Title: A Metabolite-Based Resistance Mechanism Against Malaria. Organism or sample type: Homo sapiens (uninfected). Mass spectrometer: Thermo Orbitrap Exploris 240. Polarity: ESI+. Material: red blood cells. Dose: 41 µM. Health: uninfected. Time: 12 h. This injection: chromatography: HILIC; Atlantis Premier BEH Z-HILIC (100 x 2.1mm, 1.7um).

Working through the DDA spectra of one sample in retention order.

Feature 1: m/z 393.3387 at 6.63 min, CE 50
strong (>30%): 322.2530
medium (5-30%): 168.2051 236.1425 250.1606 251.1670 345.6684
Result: No annotation.

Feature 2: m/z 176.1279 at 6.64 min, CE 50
strong (>30%): 60.0807 [C3H10N+] 117.0546 [C5H9O3+ (C3H9N lost)] 176.1282 [C8H18NO3+ precursor]
medium (5-30%): 41.0386 [C3H5+] 43.0178 [C2H3O+] 43.0542 [C3H7+] 57.0335 [C3H5O+] 71.0492 [C4H7O+] 99.0440 [C5H7O2+ (C3H11NO lost)] 102.0914 [C5H12NO+ (C3H6O2 lost)]
weak (<5%): 45.0336 58.0653 [C3H8N+] 87.0441 144.1021
Result: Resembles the [M+H]+ spectrum of Carnitine (C[N+](C)(C)CC(O)CC(=O)[O-], m/z 162.1125); the precursor differs by +CH2. 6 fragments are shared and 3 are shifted. So [M+H]+ of C8H17NO3. Reads as one more CH2 (methylated form or homolog).

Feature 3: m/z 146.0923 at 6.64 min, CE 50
strong (>30%): 60.0807 87.0440 [C4H7O2+ (CH5N3 lost)]
medium (5-30%): 43.0178 [C2H3O+] 45.0334 [C2H5O+] 86.0600 [C4H8NO+ (CH4N2O lost)] 146.0951
Result: Tentative: 4-guanidinobutanoic acid (C5H11N3O2, [M+H]+), C(CNC(=N)N)CC(=O)O, or a close isomer. Belongs to Organic acids and derivatives / Carboxylic acids and derivatives.

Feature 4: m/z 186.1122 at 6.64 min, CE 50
strong (>30%): 122.0959 [C8H12N+ (CH2O2 + H2O lost)] 168.1024 [C9H14NO2+ (H2O lost)] 186.1130 [C9H16NO3+ precursor]
medium (5-30%): 100.9670
Result: Composition C9H16NO3+; not identified further. Confidence 1.00.
Candidates for C9H15NO3 [M+H]+, with the chance of each: Ecgonine, CN1C2CCC1C(C(=O)O)C(O)C2 (0.15) | prima-1, O=C1C2CCN(CC2)C1(CO)CO (0.06) | something else (0.79)

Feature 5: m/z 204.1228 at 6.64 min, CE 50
strong (>30%): 85.0284 [C4H5O2+]
medium (5-30%): 60.0810 [C3H10N+] 182.1982 204.1242 [C9H18NO4+ precursor]
Result: Composition C9H18NO4+; not identified further. Confidence 1.00.

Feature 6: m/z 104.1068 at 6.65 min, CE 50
strong (>30%): 104.1068 [C5H14NO+ precursor]
medium (5-30%): 53.9284 58.0652 [C3H8N+ (C2H6O lost)] 60.0807 [C3H10N+ (C2H4O lost)]
Result: Composition C5H14NO+; not identified further. Confidence 1.00.

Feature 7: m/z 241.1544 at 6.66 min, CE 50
strong (>30%): 241.1546 [C12H21N2O3+ precursor]
medium (5-30%): 58.0651 [C3H8N+] 84.0807 [C5H10N+] 196.0969 [C10H14NO3+ (C2H7N lost)]
weak (<5%): 70.0650 [C4H8N+] 98.0964 [C6H12N+] 128.1069 [C7H14NO+] 144.1019 [C7H14NO2+ (C5H7NO lost)] 168.1015 [C9H14NO2+ (C3H7NO lost)]
Result: Composition C12H21N2O3+; not identified further. Class: Carboxylic acids and derivatives. Confidence 1.00.
Candidates, with the chance of each: N,N-dimethyl-prolyl-proline, C[N+]1(C)CCCC1C(=O)N1CCCC1C(=O)O as [M]+ (0.30) | CN(C)CCC=CC(=O)N1CCCC1C(=O)O as [M+H]+ (in silico) (0.03) | something else (0.67)

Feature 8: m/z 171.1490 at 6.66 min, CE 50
strong (>30%): 46.0651 [C2H8N+] 72.0445 [C3H6NO+ (C6H13N lost)] 89.0713 [C3H9N2O+ (C6H10 lost)] 171.1500 [C9H19N2O+ precursor]
medium (5-30%): 55.0545 [C4H7+] 92.9098 156.1546
Result: 3-Cyclohexyl-1,1-dimethylurea, CN(C)C(=O)NC1CCCCC1; C9H18N2O, [M+H]+. No standard was run. Class: Organic carbonic acids and derivatives. Confidence 0.90.
Candidates for C9H18N2O [M+H]+, with the chance of each: 3-Cyclohexyl-1,1-dimethylurea, CN(C)C(=O)NC1CCCCC1 (0.90) | something else (0.10)
